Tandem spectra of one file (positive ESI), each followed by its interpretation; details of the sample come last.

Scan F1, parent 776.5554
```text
91.054	53 (C7H7+)
93.070	64 (C7H9+)
95.085	72 (C7H11+)
105.070	43 (C8H9+)
107.085	52 (C8H11+)
109.101	41 (C8H13+)
119.085	61 (C9H11+)
121.101	50 (C9H13+)
131.085	41 (C10H11+)
133.101	48 (C10H13+)
184.073	184 (C5H15NO4P+)
292.299	106 (C20H38N+)
387.288	1000 (C25H39O3+)
390.275	198 (C20H41NO4P+)
```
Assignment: The ion is C45H79NO7P+. Class: Glycerophospholipids. Retention 56.2 min.

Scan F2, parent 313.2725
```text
95.085	178 (C7H11+)
97.101	56 (C7H13+)
103.075	33 (C5H11O2+)
109.101	123 (C8H13+)
111.116	17 (C8H15+)
117.091	12 (C6H13O2+)
123.117	65 (C9H15+)
125.132	9 (C9H17+)
137.132	31 (C10H17+)
151.148	14 (C11H19+)
221.226	14 (C16H29+ loss of C3H8O3)
239.236	53 (C16H31O+ loss of C3H6O2)
257.247	168 (C16H33O2+ loss of C3H4O)
313.273	1000 (precursor)
```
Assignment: The ion is C19H37O3+. Class: Glycerolipids. Retention 60.7 min.

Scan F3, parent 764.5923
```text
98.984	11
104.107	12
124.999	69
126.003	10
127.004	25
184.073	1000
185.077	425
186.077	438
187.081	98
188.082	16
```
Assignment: No annotation. Retention 55.7 min.

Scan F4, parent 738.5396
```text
91.054	430 (C7H7+)
93.070	390 (C7H9+)
95.085	371 (C7H11+)
105.070	342 (C8H9+)
107.085	270 (C8H11+)
119.085	552 (C9H11+)
121.101	351 (C9H13+)
129.054	398 (C6H9O3+)
133.101	385 (C10H13+)
184.073	246 (C5H15NO4P+)
203.179	347 (C15H23+)
280.299	1000 (C19H38N+)
361.272	830 (C23H37O3+)
378.275	589 (C19H41NO4P+)
```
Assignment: The ion is C42H77NO7P+. Class: Glycerophospholipids. Retention 56.4 min.

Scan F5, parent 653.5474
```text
91.054	817 (C7H7+)
93.070	562 (C7H9+)
95.085	1000 (C7H11+)
97.101	278 (C7H13+)
105.070	566 (C8H9+)
107.085	301 (C8H11+)
109.101	560 (C8H13+)
117.070	509 (C9H9+)
119.085	545 (C9H11+)
121.101	250 (C9H13+)
131.085	733 (C10H11+)
133.101	330 (C10H13+)
145.101	393 (C11H13+)
159.116	243 (C12H15+)
```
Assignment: The ion is C43H73O4+. Class: Glycerolipids. Retention 57.0 min.

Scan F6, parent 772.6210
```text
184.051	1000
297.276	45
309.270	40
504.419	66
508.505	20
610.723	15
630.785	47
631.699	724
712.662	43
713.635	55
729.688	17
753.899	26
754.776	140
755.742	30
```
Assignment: Unassigned. Retention 60.9 min.

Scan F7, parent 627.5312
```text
91.054	235 (C7H7+)
93.070	154 (C7H9+)
95.085	391 (C7H11+)
97.101	140 (C7H13+)
105.070	191 (C8H9+)
109.101	236 (C8H13+)
119.085	281 (C9H11+)
121.101	110 (C9H13+)
123.116	122 (C9H15+)
131.085	103 (C10H11+)
133.101	205 (C10H13+)
203.179	229 (C15H23+)
341.304	1000 (C21H41O3+)
627.532	391 (precursor)
```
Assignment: C41H71O4+; most likely C41H72O5 as [M+H-H2O]+. No structure assigned. Class: Glycerolipids. Retention 56.6 min.

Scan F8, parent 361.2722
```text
97.065	51 (C6H9O+)
103.039	245 (C4H7O3+)
117.055	135 (C5H9O3+)
125.132	60 (C9H17+)
135.117	221 (C10H15+)
149.132	54 (C11H17+)
163.148	70 (C12H19+)
171.101	50 (C9H15O3+)
177.163	91 (C13H21+)
189.163	140 (C14H21+)
229.195	111 (C17H25+)
259.242	325 (C19H31+)
269.226	326 (C20H29+ loss of C3H8O3)
361.273	1000 (precursor)
```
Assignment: The ion is C23H37O3+. Class: Prenol lipids. Retention 59.7 min.

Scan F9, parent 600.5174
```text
95.085	142 (C7H11+)
109.101	188 (C8H13+)
123.117	49 (C9H15+)
127.111	160 (C8H15O+)
155.143	32
183.174	235 (C12H23O+)
236.237	154 (C16H30N+)
250.252	39
262.252	273 (C18H32N+)
264.268	143 (C18H34N+)
280.263	55 (C18H34NO+)
383.315	1000 (C23H43O4+)
411.346	111 (C25H47O4+)
439.377	485 (C27H51O4+)
```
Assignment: The ion is C35H70NO6+. Class: Glycerolipids. Retention 59.4 min.

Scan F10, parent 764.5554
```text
91.054	71 (C7H7+)
93.070	85 (C7H9+)
95.085	85 (C7H11+)
105.070	57 (C8H9+)
107.085	63 (C8H11+)
119.085	74 (C9H11+)
121.101	64 (C9H13+)
133.101	58 (C10H13+)
184.073	325 (C5H15NO4P+)
185.077	110
186.077	100
280.299	148 (C19H38N+)
378.276	210 (C19H41NO4P+)
387.288	1000 (C25H39O3+)
```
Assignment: The ion is C44H79NO7P+. Class: Glycerophospholipids. Retention 57.1 min.

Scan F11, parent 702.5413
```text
95.085	46 (C7H11+)
97.101	29
109.101	32
121.101	32
135.117	34
149.132	20
247.241	22
265.252	36
266.284	78 (C18H36N+)
292.299	18
313.273	278 (C19H37O3+)
339.289	1000 (C21H39O3+)
364.260	159 (C18H39NO4P+)
390.276	40 (C20H41NO4P+)
```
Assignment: C39H77NO7P+; most likely C39H76NO7P as [M+H]+. No structure assigned. Class: Glycerophospholipids. Retention 57.5 min.

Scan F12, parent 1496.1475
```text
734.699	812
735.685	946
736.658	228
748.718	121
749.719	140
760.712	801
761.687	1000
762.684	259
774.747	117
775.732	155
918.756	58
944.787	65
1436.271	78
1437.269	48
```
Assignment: Unknown. Retention 55.3 min.

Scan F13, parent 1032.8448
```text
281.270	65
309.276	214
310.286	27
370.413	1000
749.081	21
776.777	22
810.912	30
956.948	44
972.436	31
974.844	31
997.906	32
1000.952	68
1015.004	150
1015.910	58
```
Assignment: No confident match or formula. Retention 59.7 min.

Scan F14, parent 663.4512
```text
383.141	15 (C22H24O4P+)
439.203	200 (C26H32O4P+)
440.207	74
495.266	1000 (C30H40O4P+)
496.269	458
497.272	30
551.328	652 (C34H48O4P+)
552.332	345
553.335	25
607.391	161 (C38H56O4P+ loss of C4H8)
608.394	100
663.446	11 (precursor)
```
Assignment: Tris(2,4-di-tert-butylphenyl)phosphate, C42H63O4P, [M+H]+, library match (level 2). SMILES CC(C)(C)c1ccc(OP(=O)(Oc2ccc(C(C)(C)C)cc2C(C)(C)C)Oc2ccc(C(C)(C)C)cc2C(C)(C)C)c(C(C)(C)C)c1 A positional isomer or stereoisomer could give the same spectrum. Belongs to Organic acids and derivatives > Organic phosphoric acids and derivatives. Retention 58.1 min.

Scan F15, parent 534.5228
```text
95.085	12
121.101	10
238.252	17
250.252	133 (C17H32N+)
252.268	126 (C17H34N+)
264.268	1000 (C18H34N+)
268.263	22
270.279	23
278.284	37
282.279	202 (C18H36NO+)
516.513	20
534.524	21 (precursor)
```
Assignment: [M+H-H2O]+ of Cer 18:1;O2/17:0, C35H69NO3 (rule-based lipid annotation). Double-bond positions are not determined. Retention 57.2 min.

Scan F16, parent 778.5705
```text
91.054	47 (C7H7+)
93.070	67 (C7H9+)
95.085	68 (C7H11+)
105.070	42 (C8H9+)
107.085	44 (C8H11+)
109.101	34
119.085	56 (C9H11+)
121.101	47 (C9H13+)
131.085	38
133.101	45 (C10H13+)
135.116	29
294.315	114 (C20H40N+)
387.288	1000 (C25H39O3+)
392.291	192 (C20H43NO4P+)
```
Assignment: The ion is C45H81NO7P+. Class: Glycerophospholipids. Retention 58.5 min.

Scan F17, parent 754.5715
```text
93.070	52 (C7H9+)
95.085	97 (C7H11+)
107.085	46 (C8H11+)
109.101	61 (C8H13+)
119.085	32
121.101	51 (C9H13+)
135.116	34
184.073	65 (C5H15NO4P+)
294.314	130 (C20H40N+)
362.276	35
363.288	1000 (C23H39O3+)
364.259	30
391.319	187 (C25H43O3+)
392.291	191 (C20H43NO4P+)
```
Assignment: The ion is C43H81NO7P+. Class: Glycerophospholipids. Retention 59.2 min.

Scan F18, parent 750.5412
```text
91.054	190 (C7H7+)
93.070	203 (C7H9+)
95.085	171 (C7H11+)
119.085	200 (C9H11+)
121.101	150 (C9H13+)
131.085	188 (C10H11+)
133.101	150 (C10H13+)
184.073	970 (C5H15NO4P+)
185.076	232
294.315	232 (C20H40N+)
359.257	1000 (C23H35O3+)
361.272	205 (C23H37O3+)
387.288	718 (C25H39O3+)
392.291	400 (C20H43NO4P+)
```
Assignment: The ion is C43H77NO7P+. Class: Glycerophospholipids. Retention 56.7 min.

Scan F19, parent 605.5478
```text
95.085	124 (C7H11+)
97.101	80 (C7H13+)
109.101	92 (C8H13+)
111.117	56 (C8H15+)
121.101	53 (C9H13+)
123.116	56 (C9H15+)
135.116	47 (C10H15+)
137.132	29 (C10H17+)
149.132	28 (C11H17+)
151.148	19 (C11H19+)
247.241	36 (C18H31+)
265.252	115 (C18H33O+)
267.267	56 (C18H35O+)
605.548	1000 (precursor)
```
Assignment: C39H73O4+; most likely C39H74O5 as [M+H-H2O]+. No structure assigned. Class: Glycerolipids. Retention 58.5 min.

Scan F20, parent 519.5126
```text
95.085	741 (C7H11+)
97.101	424 (C7H13+)
109.101	1000 (C8H13+)
111.117	333 (C8H15+)
113.059	226 (C6H9O2+)
123.116	872 (C9H15+)
137.096	190 (C9H13O+)
137.132	807 (C10H17+)
151.148	358 (C11H19+)
165.127	175 (C11H17O+)
165.163	234 (C12H21+)
179.179	197 (C13H23+)
183.137	254 (C11H19O2+)
519.512	254 (precursor)
```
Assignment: Ion formula probably C35H67O2+. Retention 60.0 min.

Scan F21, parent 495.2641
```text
327.078	98 (C18H16O4P+)
328.081	17
383.141	531 (C22H24O4P+)
384.144	113
439.203	1000 (C26H32O4P+ loss of C4H8)
440.207	264
441.209	13
495.266	810 (precursor)
```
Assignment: The ion is C30H40O4P+. Class: Organic phosphoric acids and derivatives. Retention 58.3 min.

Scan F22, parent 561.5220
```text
93.070	277 (C7H9+)
95.085	678 (C7H11+)
97.065	263 (C6H9O+)
97.101	372 (C7H13+)
107.085	230 (C8H11+)
109.101	528 (C8H13+)
111.117	157 (C8H15+)
121.101	490 (C9H13+)
123.116	315 (C9H15+)
135.116	375 (C10H15+)
149.132	196 (C11H17+)
262.252	353
279.267	1000 (C19H35O+)
561.522	307 (precursor)
```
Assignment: Ion formula probably C37H69O3+. Retention 57.8 min.

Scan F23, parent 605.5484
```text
95.085	516 (C7H11+)
97.101	448 (C7H13+)
109.101	530 (C8H13+)
111.117	396 (C8H15+)
121.101	174 (C9H13+)
123.116	360 (C9H15+)
125.132	148 (C9H17+)
135.116	197 (C10H15+)
137.132	195 (C10H17+)
149.132	100 (C11H17+)
151.148	199 (C11H19+)
165.163	89 (C12H21+)
265.252	209 (C18H33O+)
605.545	1000 (precursor)
```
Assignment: C39H73O4+; most likely C39H74O5 as [M+H-H2O]+. No structure assigned. Class: Glycerolipids. Retention 60.8 min.

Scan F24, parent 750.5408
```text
91.054	78 (C7H7+)
93.070	89 (C7H9+)
95.085	94 (C7H11+)
107.085	74 (C8H11+)
119.085	108 (C9H11+)
121.101	83 (C9H13+)
133.101	76 (C10H13+)
203.179	78 (C15H23+)
266.284	110 (C18H36N+)
292.299	70 (C20H38N+)
361.273	350 (C23H37O3+)
364.260	194 (C18H39NO4P+)
387.288	1000 (C25H39O3+)
390.275	128 (C20H41NO4P+)
```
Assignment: The ion is C43H77NO7P+. Class: Glycerophospholipids. Retention 55.6 min.

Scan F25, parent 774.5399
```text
91.054	15
93.069	16
95.085	13
105.070	12
107.085	13
124.999	26
131.085	12
184.073	1000 (C5H15NO4P+)
185.076	222
186.077	83
198.088	64 (C6H17NO4P+)
292.299	28
385.272	160 (C25H37O3+)
390.275	36
```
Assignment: The ion is C45H77NO7P+. Class: Glycerophospholipids. Retention 55.4 min.

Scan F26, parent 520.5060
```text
252.268	134 (C17H34N+)
256.263	23
264.268	1000 (C18H34N+)
282.278	215 (C18H36NO+)
502.497	16
520.505	19 (precursor)
```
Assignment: ceramide; Cer 18:1;O2/16:0; C34H67NO3; [M+H-H2O]+. Retention 55.6 min.

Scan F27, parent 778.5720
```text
91.054	64 (C7H7+)
93.070	72 (C7H9+)
95.085	65 (C7H11+)
105.070	53 (C8H9+)
119.085	65 (C9H11+)
121.101	53 (C9H13+)
133.101	56 (C10H13+)
184.073	281 (C5H15NO4P+)
185.077	62
264.268	99 (C18H34N+)
294.315	140 (C20H40N+)
359.257	59 (C23H35O3+)
387.288	1000 (C25H39O3+)
392.292	230 (C20H43NO4P+)
```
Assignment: The ion is C45H81NO7P+. Class: Glycerophospholipids. Retention 59.6 min.

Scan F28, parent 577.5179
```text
93.070	129 (C7H9+)
95.085	1000 (C7H11+)
97.101	467 (C7H13+)
107.085	131 (C8H11+)
109.101	701 (C8H13+)
111.117	185 (C8H15+)
121.101	325 (C9H13+)
123.117	337 (C9H15+)
135.117	313 (C10H15+)
137.132	123 (C10H17+)
149.132	149 (C11H17+)
151.148	82 (C11H19+)
265.252	115 (C18H33O+)
577.514	195 (precursor)
```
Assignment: The ion is C37H69O4+. Class: Glycerolipids. Retention 60.8 min.

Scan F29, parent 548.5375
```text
252.268	128 (C17H34N+)
264.268	1000 (C18H34N+)
282.278	211 (C18H36NO+)
284.294	26
518.529	14
530.529	23
```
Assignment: Level 3: Cer 18:1;O2/18:0 | C36H71NO3 | [M+H-H2O]+. Retention 58.5 min.

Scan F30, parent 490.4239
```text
95.085	76 (C7H11+)
109.101	61 (C8H13+)
111.080	50 (C7H11O+)
121.101	72 (C9H13+)
135.116	45 (C10H15+)
153.127	47 (C10H17O+)
154.086	87 (C8H12NO2+)
164.106	65 (C10H14NO+)
180.137	39
181.122	1000 (C11H17O2+)
194.153	48 (C12H20NO+)
207.101	60 (C12H15O3+)
222.148	863 (C13H20NO2+)
252.268	910 (C17H34N+)
```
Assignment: Level 4: C31H56NO3+. Retention 57.3 min.

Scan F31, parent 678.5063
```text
95.085	61 (C7H11+)
106.881	46
109.101	72 (C8H13+)
121.065	55 (C8H9O+)
133.086	65
184.073	1000 (C5H15NO4P+)
241.213	45
247.207	93
291.230	79 (C19H31O2+)
437.290	48
494.460	78
566.291	55
617.500	82
618.509	163
```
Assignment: Fragments are those of a phosphatidylcholine. Mass fits PC 28:0, C36H72NO8P, as [M+H]+. Sum composition; the individual chains are not resolved. Retention 55.1 min.

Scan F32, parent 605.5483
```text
95.085	417 (C7H11+)
97.101	236 (C7H13+)
107.085	54 (C8H11+)
109.101	305 (C8H13+)
111.117	140 (C8H15+)
121.101	173 (C9H13+)
123.116	169 (C9H15+)
135.116	173 (C10H15+)
137.132	71 (C10H17+)
149.132	92 (C11H17+)
247.241	86 (C18H31+)
265.252	190 (C18H33O+)
267.267	84 (C18H35O+)
605.548	1000 (precursor)
```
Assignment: C39H73O4+; most likely C39H74O5 as [M+H-H2O]+. No structure assigned. Class: Glycerolipids. Retention 59.6 min.

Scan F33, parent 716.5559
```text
95.085	46 (C7H11+)
97.101	35
109.101	34
121.101	45 (C9H13+)
135.117	44 (C10H15+)
149.132	25
184.073	55 (C5H15NO4P+)
247.242	24
265.252	38
280.299	95 (C19H38N+)
325.273	140 (C20H37O3+)
339.289	1000 (C21H39O3+)
353.304	35
378.276	154 (C19H41NO4P+)
```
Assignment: C40H79NO7P+; most likely C40H78NO7P as [M+H]+. No structure assigned. Class: Glycerophospholipids. Retention 59.1 min.

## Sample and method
Organism or sample type: Homo sapiens
Instrument: LTQ Orbitrap Velos
Material: primary lung fibroblasts
Time: 0 h
Treatment: icMERS-CoV infection
Method: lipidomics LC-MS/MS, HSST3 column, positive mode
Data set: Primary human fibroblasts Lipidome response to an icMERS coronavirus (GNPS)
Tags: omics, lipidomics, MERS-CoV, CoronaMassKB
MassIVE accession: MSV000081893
